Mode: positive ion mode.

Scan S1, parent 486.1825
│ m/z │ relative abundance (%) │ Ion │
│ 53.040 │ 27 │ C4H5+ │
│ 69.034 │ 29 │ C4H5O+ │
│ 70.066 │ 7 │  │
│ 81.034 │ 52 │ C5H5O+ │
│ 85.029 │ 33 │ C4H5O2+ │
│ 86.097 │ 14 │  │
│ 91.055 │ 11 │ C7H7+ │
│ 97.029 │ 39 │ C5H5O2+ │
│ 99.045 │ 14 │ C5H7O2+ │
│ 104.107 │ 26 │  │
│ 109.029 │ 100 │ C6H5O2+ │
│ 125.000 │ 8 │  │
│ 127.039 │ 99 │ C6H7O3+ │
│ 145.050 │ 11 │ C6H9O4+ │
│ 169.050 │ 20 │ C8H9O4+ │
│ 184.073 │ 22 │ C9H12O4+• │
│ 187.060 │ 87 │ C8H11O5+ │
│ 205.071 │ 25 │ C8H13O6+ │
│ 229.071 │ 9 │ C10H13O6+ │
│ 247.081 │ 27 │ C10H15O7+ │
│ 259.096 │ 12 │ C15H15O4+ │
│ 450.224 │ 12 │  │
Best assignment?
Ion formula C18H32NO14+; adduct and structure open. CE 27.5.

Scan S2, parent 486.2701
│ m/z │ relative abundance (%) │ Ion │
│ 55.019 │ 7 │ C3H3O+ │
│ 55.055 │ 20 │ C4H7+ │
│ 67.055 │ 10 │ C5H7+ │
│ 79.055 │ 11 │ C6H7+ │
│ 81.071 │ 15 │ C6H9+ │
│ 83.086 │ 15 │ C6H11+ │
│ 91.055 │ 11 │ C7H7+ │
│ 93.070 │ 12 │ C7H9+ │
│ 95.013 │ 9 │ C5H3O2+ │
│ 95.086 │ 11 │ C7H11+ │
│ 105.070 │ 10 │ C8H9+ │
│ 121.102 │ 7 │ C9H13+ │
│ 225.092 │ 7 │ C15H13O2+ │
│ 243.102 │ 8 │ C15H15O3+ │
│ 261.111 │ 10 │  │
│ 281.106 │ 15 │  │
│ 289.107 │ 24 │  │
│ 307.118 │ 17 │  │
│ 415.212 │ 15 │ C24H31O6+ loss of H9NO3 │
│ 433.222 │ 46 │ C24H33O7+ loss of 2 H2O + NH3 │
│ 451.233 │ 100 │ C24H35O8+ loss of H2O + NH3 │
│ 469.245 │ 11 │ C24H37O9+ loss of NH3 │
Annotation?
C24H40NO9+; most likely C24H36O9 as [M+NH4]+. No structure assigned. CE 27.5.

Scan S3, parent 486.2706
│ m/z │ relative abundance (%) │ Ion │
│ 55.055 │ 12 │ C4H7+ │
│ 67.055 │ 6 │ C5H7+ │
│ 79.055 │ 8 │ C6H7+ │
│ 83.086 │ 10 │ C6H11+ │
│ 91.055 │ 9 │ C7H7+ │
│ 93.070 │ 10 │ C7H9+ │
│ 95.013 │ 10 │ C5H3O2+ │
│ 95.086 │ 9 │ C7H11+ │
│ 109.102 │ 7 │ C8H13+ │
│ 121.101 │ 6 │ C9H13+ │
│ 127.112 │ 8 │ C8H15O+ │
│ 131.086 │ 6 │ C10H11+ │
│ 177.018 │ 6 │ C9H5O4+ │
│ 187.112 │ 8 │ C13H15O+ │
│ 215.106 │ 10 │ C14H15O2+ │
│ 243.102 │ 14 │ C15H15O3+ │
│ 261.113 │ 11 │ C15H17O4+ │
│ 289.107 │ 11 │  │
│ 307.117 │ 16 │  │
│ 325.128 │ 100 │ C16H21O7+ │
│ 433.223 │ 17 │ C24H33O7+ loss of 2 H2O + NH3 │
│ 451.232 │ 51 │ C24H35O8+ loss of H2O + NH3 │
Annotation?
C24H40NO9+; most likely C24H36O9 as [M+NH4]+. No structure assigned. CE 27.5.

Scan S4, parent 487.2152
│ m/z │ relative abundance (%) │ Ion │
│ 79.055 │ 1 │ C6H7+ │
│ 86.097 │ 1 │  │
│ 97.065 │ 1 │ C6H9O+ │
│ 98.069 │ 1 │  │
│ 137.060 │ 1 │ C8H9O2+ │
│ 163.039 │ 1 │ C9H7O3+ │
│ 173.023 │ 1 │  │
│ 259.096 │ 1 │ C15H15O4+ │
│ 260.100 │ 2 │  │
│ 335.095 │ 8 │ C11H20NaO10+ │
│ 355.174 │ 1 │ C18H27O7+ │
│ 487.215 │ 100 │ C21H36NaO11+ precursor │
Best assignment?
C21H36NaO11+; most likely C21H36O11 as [M+Na]+. No structure assigned. CE 27.5.

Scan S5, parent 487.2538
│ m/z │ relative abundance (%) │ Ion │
│ 69.034 │ 43 │ C4H5O+ │
│ 69.071 │ 33 │ C5H9+ │
│ 71.050 │ 31 │ C4H7O+ │
│ 79.055 │ 32 │ C6H7+ │
│ 81.071 │ 92 │ C6H9+ │
│ 85.029 │ 58 │ C4H5O2+ │
│ 87.008 │ 39 │ C3H3O3+ │
│ 93.070 │ 52 │ C7H9+ │
│ 95.086 │ 57 │ C7H11+ │
│ 97.029 │ 33 │ C5H5O2+ │
│ 105.070 │ 55 │ C8H9+ │
│ 107.086 │ 79 │ C8H11+ │
│ 109.102 │ 56 │ C8H13+ │
│ 119.086 │ 82 │ C9H11+ │
│ 121.101 │ 31 │ C9H13+ │
│ 123.117 │ 33 │ C9H15+ │
│ 127.039 │ 38 │ C6H7O3+ │
│ 133.101 │ 53 │ C10H13+ │
│ 135.117 │ 100 │ C10H15+ │
│ 147.117 │ 32 │ C11H15+ │
│ 203.179 │ 84 │ C15H23+ │
│ 221.190 │ 43 │ C15H25O+ │
Identity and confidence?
Ion formula C24H39O10+; adduct and structure open. CE 27.5.

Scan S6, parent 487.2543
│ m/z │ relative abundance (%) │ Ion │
│ 55.055 │ 12 │ C4H7+ │
│ 69.034 │ 14 │ C4H5O+ │
│ 69.071 │ 14 │ C5H9+ │
│ 71.050 │ 21 │ C4H7O+ │
│ 79.055 │ 19 │ C6H7+ │
│ 81.071 │ 75 │ C6H9+ │
│ 85.029 │ 21 │ C4H5O2+ │
│ 91.055 │ 14 │ C7H7+ │
│ 93.070 │ 41 │ C7H9+ │
│ 95.086 │ 31 │ C7H11+ │
│ 105.070 │ 31 │ C8H9+ │
│ 107.086 │ 59 │ C8H11+ │
│ 109.101 │ 26 │ C8H13+ │
│ 119.086 │ 40 │ C9H11+ │
│ 121.101 │ 17 │ C9H13+ │
│ 123.117 │ 21 │ C9H15+ │
│ 133.101 │ 35 │ C10H13+ │
│ 135.117 │ 100 │ C10H15+ │
│ 143.107 │ 22 │ C8H15O2+ │
│ 147.117 │ 22 │ C11H15+ │
│ 203.179 │ 45 │ C15H23+ │
│ 221.190 │ 39 │ C15H25O+ │
Annotation?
Ion formula C24H39O10+; adduct and structure open. CE 27.5.

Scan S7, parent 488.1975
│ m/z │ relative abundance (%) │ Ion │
│ 55.055 │ 6 │ C4H7+ │
│ 57.034 │ 15 │ C3H5O+ │
│ 61.029 │ 8 │ C2H5O2+ │
│ 69.034 │ 14 │ C4H5O+ │
│ 71.050 │ 12 │ C4H7O+ │
│ 73.029 │ 13 │ C3H5O2+ │
│ 75.045 │ 81 │ C3H7O2+ │
│ 81.034 │ 6 │ C5H5O+ │
│ 83.050 │ 17 │ C5H7O+ │
│ 85.029 │ 100 │ C4H5O2+ │
│ 91.040 │ 5 │ C3H7O3+ │
│ 97.029 │ 21 │ C5H5O2+ │
│ 99.045 │ 5 │ C5H7O2+ │
│ 101.060 │ 7 │ C5H9O2+ │
│ 109.029 │ 8 │ C6H5O2+ │
│ 111.044 │ 15 │ C6H7O2+ │
│ 127.039 │ 22 │ C6H7O3+ │
│ 129.055 │ 18 │ C6H9O3+ │
│ 145.050 │ 38 │ C6H9O4+ │
│ 147.065 │ 13 │ C6H11O4+ │
│ 163.060 │ 13 │ C6H11O5+ │
│ 273.097 │ 5 │  │
Identity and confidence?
C18H34NO14+; most likely C18H30O14 as [M+NH4]+. No structure assigned. CE 27.5.

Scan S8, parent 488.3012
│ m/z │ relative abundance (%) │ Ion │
│ 67.055 │ 25 │ C5H7+ │
│ 69.071 │ 21 │ C5H9+ │
│ 81.071 │ 27 │ C6H9+ │
│ 93.070 │ 33 │ C7H9+ │
│ 95.086 │ 50 │ C7H11+ │
│ 105.070 │ 34 │ C8H9+ │
│ 107.086 │ 30 │ C8H11+ │
│ 119.086 │ 39 │ C9H11+ │
│ 131.086 │ 19 │ C10H11+ │
│ 133.101 │ 26 │ C10H13+ │
│ 143.086 │ 26 │ C11H11+ │
│ 145.101 │ 32 │ C11H13+ │
│ 147.117 │ 19 │ C11H15+ │
│ 157.101 │ 37 │ C12H13+ │
│ 159.117 │ 30 │ C12H15+ │
│ 171.117 │ 29 │ C13H15+ │
│ 185.133 │ 22 │ C14H17+ │
│ 187.148 │ 19 │ C14H19+ │
│ 269.190 │ 20 │ C19H25O+ │
│ 367.263 │ 41 │ C25H35O2+ │
│ 369.242 │ 32 │ C24H33O3+ │
│ 409.274 │ 100 │ C27H37O3+ loss of CH5NO3 │
What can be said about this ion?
Ion formula C28H42NO6+; adduct and structure open. CE 27.5.

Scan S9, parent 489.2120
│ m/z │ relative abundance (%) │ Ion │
│ 79.055 │ 4 │ C6H7+ │
│ 133.065 │ 5 │ C9H9O+ │
│ 135.044 │ 100 │ C8H7O2+ │
│ 137.060 │ 4 │  │
│ 148.052 │ 10 │  │
│ 151.075 │ 7 │ C9H11O2+ │
│ 161.060 │ 5 │ C10H9O2+ │
│ 163.075 │ 5 │ C10H11O2+ │
│ 166.062 │ 14 │ C9H10O3+• │
│ 171.080 │ 4 │ C12H11O+ │
│ 173.060 │ 5 │ C11H9O2+ │
│ 181.086 │ 70 │ C10H13O3+ │
│ 187.075 │ 10 │ C12H11O2+ │
│ 195.101 │ 8 │ C11H15O3+ │
│ 201.091 │ 12 │ C13H13O2+ │
│ 202.098 │ 4 │  │
│ 207.101 │ 9 │ C12H15O3+ │
│ 233.117 │ 8 │ C14H17O3+ │
│ 247.133 │ 9 │ C15H19O3+ │
│ 338.151 │ 5 │  │
│ 354.146 │ 11 │ C21H22O5+• │
│ 369.169 │ 26 │ C22H25O5+ │
Identity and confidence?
Ion formula C26H33O9+; adduct and structure open. CE 27.5.

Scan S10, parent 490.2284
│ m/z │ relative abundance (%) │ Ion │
│ 67.055 │ 20 │ C5H7+ │
│ 69.034 │ 9 │ C4H5O+ │
│ 81.071 │ 11 │ C6H9+ │
│ 85.029 │ 47 │ C4H5O2+ │
│ 91.055 │ 14 │ C7H7+ │
│ 95.086 │ 11 │ C7H11+ │
│ 105.070 │ 34 │ C8H9+ │
│ 107.086 │ 11 │ C8H11+ │
│ 109.065 │ 22 │ C7H9O+ │
│ 109.102 │ 23 │ C8H13+ │
│ 119.086 │ 31 │ C9H11+ │
│ 121.102 │ 12 │ C9H13+ │
│ 123.081 │ 13 │ C8H11O+ │
│ 123.117 │ 50 │ C9H15+ │
│ 127.039 │ 12 │ C6H7O3+ │
│ 145.102 │ 15 │ C11H13+ │
│ 147.117 │ 75 │ C11H15+ │
│ 173.117 │ 10 │ C9H17O3+ │
│ 189.127 │ 100 │ C13H17O+ │
│ 207.138 │ 99 │ C13H19O2+ │
│ 225.148 │ 32 │ C13H21O3+ │
│ 229.143 │ 32 │ C12H21O4+ │
Annotation?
C22H36NO11+; most likely C22H32O11 as [M+NH4]+. No structure assigned. CE 27.5.

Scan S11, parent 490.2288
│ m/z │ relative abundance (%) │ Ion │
│ 69.034 │ 6 │ C4H5O+ │
│ 81.034 │ 8 │ C5H5O+ │
│ 81.071 │ 8 │ C6H9+ │
│ 83.050 │ 7 │ C5H7O+ │
│ 85.029 │ 32 │ C4H5O2+ │
│ 87.008 │ 8 │ C3H3O3+ │
│ 97.029 │ 10 │ C5H5O2+ │
│ 105.019 │ 8 │ C3H5O4+ │
│ 107.086 │ 7 │ C8H11+ │
│ 109.029 │ 9 │ C6H5O2+ │
│ 109.065 │ 12 │ C7H9O+ │
│ 119.086 │ 9 │ C9H11+ │
│ 121.102 │ 14 │ C9H13+ │
│ 123.117 │ 17 │ C9H15+ │
│ 127.039 │ 12 │ C6H7O3+ │
│ 137.096 │ 24 │ C9H13O+ │
│ 147.117 │ 13 │ C11H15+ │
│ 161.133 │ 6 │ C12H17+ │
│ 165.128 │ 100 │ C11H17O+ │
│ 179.144 │ 7 │ C12H19O+ │
│ 189.128 │ 16 │ C13H17O+ │
│ 207.138 │ 59 │ C13H19O2+ │
Which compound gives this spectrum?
C22H36NO11+; most likely C22H32O11 as [M+NH4]+. No structure assigned. CE 27.5.

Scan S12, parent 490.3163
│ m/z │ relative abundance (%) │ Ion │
│ 81.070 │ 1 │  │
│ 87.045 │ 10 │ C4H7O2+ │
│ 107.073 │ 1 │  │
│ 118.065 │ 5 │ C8H8N+ │
│ 120.081 │ 1 │ C8H10N+ │
│ 130.065 │ 1 │ C9H8N+ │
│ 131.073 │ 1 │  │
│ 132.081 │ 3 │ C9H10N+ │
│ 133.088 │ 1 │  │
│ 144.081 │ 1 │ C10H10N+ │
│ 146.096 │ 4 │ C10H12N+ │
│ 158.097 │ 1 │  │
│ 160.112 │ 1 │ C11H14N+ │
│ 228.175 │ 1 │ C16H22N+ │
│ 256.170 │ 1 │ C17H22NO+ │
│ 324.269 │ 1 │ C23H34N+ │
│ 328.248 │ 1 │ C18H34NO4+ │
│ 340.264 │ 3 │ C23H34NO+ │
│ 368.258 │ 12 │ C24H34NO2+ │
│ 386.269 │ 19 │ C24H36NO3+ │
│ 404.279 │ 11 │ C24H38NO4+ loss of C4H6O2 │
│ 490.316 │ 100 │ C28H44NO6+ precursor │
What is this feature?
Formula C28H43NO6 ([M+H]+), rings plus double bonds: 8. No structure assigned. CE 27.5.

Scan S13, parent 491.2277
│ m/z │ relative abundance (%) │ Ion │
│ 91.055 │ 5 │ C7H7+ │
│ 107.050 │ 9 │ C7H7O+ │
│ 123.044 │ 5 │ C7H7O2+ │
│ 136.052 │ 7 │  │
│ 137.060 │ 31 │ C8H9O2+ │
│ 151.075 │ 100 │ C9H11O2+ │
│ 163.075 │ 17 │ C10H11O2+ │
│ 165.091 │ 14 │ C10H13O2+ │
│ 166.063 │ 5 │  │
│ 167.070 │ 56 │ C9H11O3+ │
│ 175.075 │ 5 │ C11H11O2+ │
│ 177.091 │ 19 │ C11H13O2+ │
│ 181.086 │ 22 │ C10H13O3+ │
│ 187.075 │ 6 │ C12H11O2+ │
│ 189.091 │ 9 │ C12H13O2+ │
│ 201.091 │ 9 │ C13H13O2+ │
│ 203.107 │ 9 │ C13H15O2+ │
│ 217.122 │ 5 │ C14H17O2+ │
│ 233.117 │ 9 │ C14H17O3+ │
│ 339.159 │ 10 │ C21H23O4+ │
│ 356.162 │ 8 │  │
│ 371.185 │ 29 │ C22H27O5+ │
Best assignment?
C26H35O9+; most likely C26H34O9 as [M+H]+. No structure assigned. Class: Dibenzylbutane lignans. CE 27.5.
Chance of each structure for C26H34O9 [M+H]+: 0.44 Justin C, COc1ccc(CC(COC(C)=O)C(COC(C)=O)Cc2cc(OC)c(O)c(OC)c2)cc1OC; 0.03 COc1ccc(CC(COC(C)=O)C(COC(C)=O)Cc2cc(O)c(OC)c(OC)c2)cc1OC (in silico); 0.53 none of these

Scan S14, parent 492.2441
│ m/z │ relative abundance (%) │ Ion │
│ 69.034 │ 31 │ C4H5O+ │
│ 85.029 │ 19 │ C4H5O2+ │
│ 91.055 │ 73 │ C7H7+ │
│ 97.029 │ 17 │ C5H5O2+ │
│ 105.070 │ 49 │ C8H9+ │
│ 119.049 │ 100 │ C8H7O+ │
│ 119.086 │ 33 │ C9H11+ │
│ 134.081 │ 92 │  │
│ 137.060 │ 92 │ C8H9O2+ │
│ 147.044 │ 40 │ C9H7O2+ │
│ 147.117 │ 43 │ C11H15+ │
│ 149.023 │ 85 │ C8H5O3+ │
│ 151.075 │ 58 │ C9H11O2+ │
│ 161.060 │ 32 │ C10H9O2+ │
│ 163.039 │ 56 │ C9H7O3+ │
│ 165.127 │ 26 │ C11H17O+ │
│ 175.075 │ 21 │ C11H11O2+ │
│ 179.070 │ 53 │ C10H11O3+ │
│ 181.049 │ 54 │ C9H9O4+ │
│ 191.143 │ 32 │ C13H19O+ │
│ 205.086 │ 20 │ C12H13O3+ │
│ 227.128 │ 34 │ C12H19O4+ │
Best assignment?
Ion formula probably C22H38NO11+. CE 27.5.

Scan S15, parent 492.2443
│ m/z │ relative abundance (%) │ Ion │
│ 69.034 │ 18 │ C4H5O+ │
│ 81.034 │ 13 │ C5H5O+ │
│ 85.029 │ 38 │ C4H5O2+ │
│ 87.008 │ 19 │ C3H3O3+ │
│ 91.055 │ 13 │ C7H7+ │
│ 95.050 │ 13 │ C6H7O+ │
│ 97.029 │ 20 │ C5H5O2+ │
│ 105.019 │ 15 │ C3H5O4+ │
│ 105.070 │ 17 │ C8H9+ │
│ 107.086 │ 65 │ C8H11+ │
│ 109.029 │ 11 │ C6H5O2+ │
│ 109.065 │ 15 │ C7H9O+ │
│ 121.102 │ 21 │ C9H13+ │
│ 127.039 │ 28 │ C6H7O3+ │
│ 131.086 │ 13 │ C10H11+ │
│ 133.101 │ 100 │ C10H13+ │
│ 145.049 │ 11 │ C6H9O4+ │
│ 149.133 │ 14 │ C11H17+ │
│ 163.148 │ 11 │ C12H19+ │
│ 173.132 │ 34 │ C13H17+ │
│ 191.143 │ 78 │ C13H19O+ │
│ 209.154 │ 16 │ C13H21O2+ │
Which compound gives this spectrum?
C22H38NO11+; most likely C22H34O11 as [M+NH4]+. No structure assigned. CE 27.5.

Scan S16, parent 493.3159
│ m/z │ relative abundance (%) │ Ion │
│ 55.055 │ 2 │  │
│ 67.055 │ 6 │ C5H7+ │
│ 81.071 │ 5 │ C6H9+ │
│ 93.070 │ 3 │  │
│ 95.086 │ 15 │ C7H11+ │
│ 105.070 │ 3 │  │
│ 109.102 │ 3 │  │
│ 123.081 │ 12 │ C8H11O+ │
│ 141.091 │ 3 │  │
│ 151.075 │ 100 │ C9H11O2+ │
│ 152.079 │ 2 │  │
│ 165.091 │ 3 │  │
│ 175.111 │ 2 │  │
│ 177.091 │ 6 │ C11H13O2+ │
│ 187.096 │ 3 │  │
│ 189.128 │ 2 │  │
│ 191.107 │ 22 │ C12H15O2+ │
│ 203.107 │ 2 │  │
│ 205.123 │ 9 │ C13H17O2+ │
│ 303.195 │ 4 │ C19H27O3+ │
│ 411.291 │ 4 │  │
│ 429.299 │ 5 │  │
What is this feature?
Ion formula C28H45O7+; adduct and structure open. Class: Prenol lipids. CE 27.5.

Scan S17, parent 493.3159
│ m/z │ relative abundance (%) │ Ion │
│ 55.055 │ 2 │  │
│ 67.055 │ 6 │ C5H7+ │
│ 81.071 │ 5 │ C6H9+ │
│ 93.070 │ 3 │  │
│ 95.086 │ 15 │ C7H11+ │
│ 105.070 │ 3 │  │
│ 109.102 │ 3 │  │
│ 123.081 │ 12 │ C8H11O+ │
│ 141.091 │ 3 │  │
│ 151.075 │ 100 │ C9H11O2+ │
│ 152.079 │ 2 │  │
│ 165.091 │ 3 │  │
│ 175.111 │ 2 │  │
│ 177.091 │ 6 │ C11H13O2+ │
│ 187.096 │ 3 │  │
│ 189.128 │ 2 │  │
│ 191.107 │ 22 │ C12H15O2+ │
│ 203.107 │ 2 │  │
│ 205.123 │ 9 │ C13H17O2+ │
│ 303.195 │ 4 │ C19H27O3+ │
│ 411.291 │ 4 │  │
│ 429.299 │ 5 │  │
Which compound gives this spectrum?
Ion formula C28H45O7+; adduct and structure open. Class: Prenol lipids. CE 27.5.

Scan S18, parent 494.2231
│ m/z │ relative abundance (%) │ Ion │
│ 67.055 │ 19 │ C5H7+ │
│ 79.055 │ 20 │ C6H7+ │
│ 81.071 │ 23 │ C6H9+ │
│ 91.055 │ 20 │ C7H7+ │
│ 93.070 │ 27 │ C7H9+ │
│ 95.086 │ 17 │ C7H11+ │
│ 107.086 │ 20 │ C8H11+ │
│ 119.086 │ 16 │ C9H11+ │
│ 121.101 │ 24 │ C9H13+ │
│ 131.086 │ 23 │ C10H11+ │
│ 133.101 │ 14 │ C10H13+ │
│ 135.080 │ 17 │ C9H11O+ │
│ 145.101 │ 21 │ C11H13+ │
│ 149.096 │ 29 │ C10H13O+ │
│ 187.148 │ 17 │ C14H19+ │
│ 201.164 │ 18 │ C15H21+ │
│ 211.148 │ 27 │ C16H19+ │
│ 229.159 │ 27 │ C16H21O+ │
│ 247.169 │ 100 │ C16H23O2+ │
│ 265.180 │ 76 │ C16H25O3+ │
│ 351.180 │ 13 │ C19H27O6+ │
│ 369.191 │ 52 │ C19H29O7+ │
Best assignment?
Ion formula probably C21H36NO12+. CE 27.5.

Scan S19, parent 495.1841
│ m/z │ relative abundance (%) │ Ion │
│ 69.034 │ 1 │  │
│ 70.066 │ 1 │  │
│ 85.029 │ 1 │  │
│ 91.055 │ 1 │  │
│ 93.071 │ 1 │  │
│ 105.070 │ 2 │ C8H9+ │
│ 119.019 │ 1 │  │
│ 119.086 │ 2 │  │
│ 147.117 │ 1 │  │
│ 203.053 │ 2 │ C6H12NaO6+ │
│ 227.053 │ 1 │  │
│ 229.120 │ 9 │ C13H18NaO2+ │
│ 231.136 │ 3 │ C13H20NaO2+ │
│ 245.063 │ 4 │ C8H14NaO7+ │
│ 247.131 │ 3 │ C13H20NaO3+ │
│ 269.136 │ 1 │  │
│ 287.037 │ 5 │ C9H12NaO9+ │
│ 289.053 │ 54 │ C9H14NaO9+ │
│ 290.058 │ 1 │  │
│ 349.151 │ 1 │  │
│ 451.195 │ 6 │ C21H32NaO9+ loss of CO2 │
│ 495.184 │ 100 │ C22H32NaO11+ precursor │
What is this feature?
C22H32NaO11+; most likely C22H32O11 as [M+Na]+. No structure assigned. CE 27.5.

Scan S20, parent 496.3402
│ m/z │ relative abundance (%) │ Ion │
│ 60.082 │ 6 │ C3H10N+ │
│ 71.074 │ 3 │  │
│ 86.097 │ 29 │ C5H12N+ │
│ 98.985 │ 3 │  │
│ 104.107 │ 3 │  │
│ 125.000 │ 20 │ C2H6O4P+ │
│ 184.073 │ 100 │ C5H15NO4P+ │
│ 478.331 │ 1 │  │
│ 496.341 │ 4 │ C24H51NO7P+ precursor │
Identity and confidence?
Level 3: LPC 16:0 | C24H50NO7P | [M+H]+. CE 27.5.

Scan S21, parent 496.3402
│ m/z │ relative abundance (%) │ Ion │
│ 56.050 │ 1 │  │
│ 57.071 │ 3 │  │
│ 58.066 │ 1 │  │
│ 60.082 │ 18 │ C3H10N+ │
│ 71.074 │ 7 │  │
│ 71.086 │ 2 │  │
│ 85.102 │ 1 │  │
│ 86.097 │ 52 │ C5H12N+ │
│ 95.086 │ 1 │  │
│ 98.985 │ 3 │  │
│ 104.107 │ 100 │ C5H14NO+ │
│ 125.000 │ 29 │ C2H6O4P+ │
│ 184.074 │ 96 │ C5H15NO4P+ │
│ 185.077 │ 1 │  │
│ 313.274 │ 2 │  │
│ 478.329 │ 7 │ C24H49NO6P+ loss of H2O │
│ 496.340 │ 32 │ C24H51NO7P+ precursor │
What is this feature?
Lipid: LPC 16:0 (C24H50NO7P, [M+H]+). The spectrum gives chain length, not branching or attachment site. CE 27.5.

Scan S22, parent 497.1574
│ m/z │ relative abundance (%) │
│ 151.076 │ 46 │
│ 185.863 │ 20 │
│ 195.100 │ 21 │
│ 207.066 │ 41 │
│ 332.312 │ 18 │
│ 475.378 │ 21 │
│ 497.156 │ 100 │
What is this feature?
Unknown. CE 27.5.

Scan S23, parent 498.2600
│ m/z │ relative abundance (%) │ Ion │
│ 72.082 │ 6 │  │
│ 84.081 │ 1 │  │
│ 89.039 │ 5 │  │
│ 112.113 │ 2 │  │
│ 117.034 │ 18 │  │
│ 129.139 │ 2 │  │
│ 134.036 │ 1 │  │
│ 145.028 │ 61 │ C9H5O2+ │
│ 146.165 │ 1 │ C7H20N3+ │
│ 149.060 │ 6 │  │
│ 155.118 │ 1 │  │
│ 177.055 │ 100 │ C10H9O3+ │
│ 178.058 │ 2 │  │
│ 186.055 │ 1 │  │
│ 234.112 │ 45 │ C13H16NO3+ │
│ 248.128 │ 4 │  │
│ 304.201 │ 1 │  │
│ 305.186 │ 3 │ C17H25N2O3+ │
│ 322.213 │ 10 │ C17H28N3O3+ │
│ 481.233 │ 1 │  │
│ 498.260 │ 88 │ C27H36N3O6+ precursor │
Which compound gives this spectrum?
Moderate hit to Di-feruloyl-spermidine, COc1cc(C=CC(=O)NCCCCNCCCNC(=O)C=Cc2ccc(O)c(OC)c2)ccc1O; C27H35N3O6 as [M+H]+. The formula is firmer than the structure. Class: Phenols. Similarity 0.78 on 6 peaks. CE 27.5.

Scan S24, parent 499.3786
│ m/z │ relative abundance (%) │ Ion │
│ 67.055 │ 35 │ C5H7+ │
│ 81.071 │ 100 │ C6H9+ │
│ 83.086 │ 34 │ C6H11+ │
│ 93.070 │ 50 │ C7H9+ │
│ 95.086 │ 90 │ C7H11+ │
│ 105.070 │ 70 │ C8H9+ │
│ 107.086 │ 77 │ C8H11+ │
│ 109.102 │ 78 │ C8H13+ │
│ 119.086 │ 75 │ C9H11+ │
│ 121.101 │ 69 │ C9H13+ │
│ 131.086 │ 38 │ C10H11+ │
│ 133.101 │ 51 │ C10H13+ │
│ 145.102 │ 72 │ C11H13+ │
│ 147.117 │ 49 │ C11H15+ │
│ 159.117 │ 51 │ C12H15+ │
│ 177.164 │ 32 │ C13H21+ │
│ 189.164 │ 34 │ C14H21+ │
│ 201.164 │ 67 │ C15H21+ │
│ 215.180 │ 35 │ C16H23+ │
│ 219.175 │ 35 │ C15H23O+ │
│ 233.190 │ 42 │ C16H25O+ │
│ 421.348 │ 66 │ C30H45O+ loss of C2H6O3 │
Best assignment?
Ion formula C32H51O4+; adduct and structure open. Class: Prenol lipids. CE 27.5.

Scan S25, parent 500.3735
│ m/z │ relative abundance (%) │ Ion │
│ 55.019 │ 26 │ C3H3O+ │
│ 67.055 │ 9 │ C5H7+ │
│ 69.071 │ 10 │ C5H9+ │
│ 70.066 │ 18 │ C4H8N+ │
│ 71.050 │ 24 │ C4H7O+ │
│ 79.055 │ 10 │ C6H7+ │
│ 81.071 │ 7 │ C6H9+ │
│ 93.071 │ 4 │ C7H9+ │
│ 96.081 │ 5 │ C6H10N+ │
│ 97.065 │ 19 │ C6H9O+ │
│ 98.097 │ 13 │ C6H12N+ │
│ 108.081 │ 6 │ C7H10N+ │
│ 122.060 │ 17 │ C7H8NO+ │
│ 124.076 │ 41 │ C7H10NO+ │
│ 130.086 │ 6 │ C6H12NO2+ │
│ 136.076 │ 71 │ C8H10NO+ │
│ 140.070 │ 27 │ C7H10NO2+ │
│ 176.144 │ 6 │ C12H18N+ │
│ 204.138 │ 14 │ C13H18NO+ │
│ 222.149 │ 100 │ C13H20NO2+ │
│ 240.160 │ 6 │ C13H22NO3+ │
│ 482.363 │ 74 │ C31H48NO3+ loss of H2O │
Identity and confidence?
Ion formula C31H50NO4+; adduct and structure open. CE 27.5.

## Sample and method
Organism listed for the study: Rostellularia procumbens
MS platform: Q Exactive
Dataset: Reference metabolome of Rostellularia procumbens, several tissues, redundant spectra removed
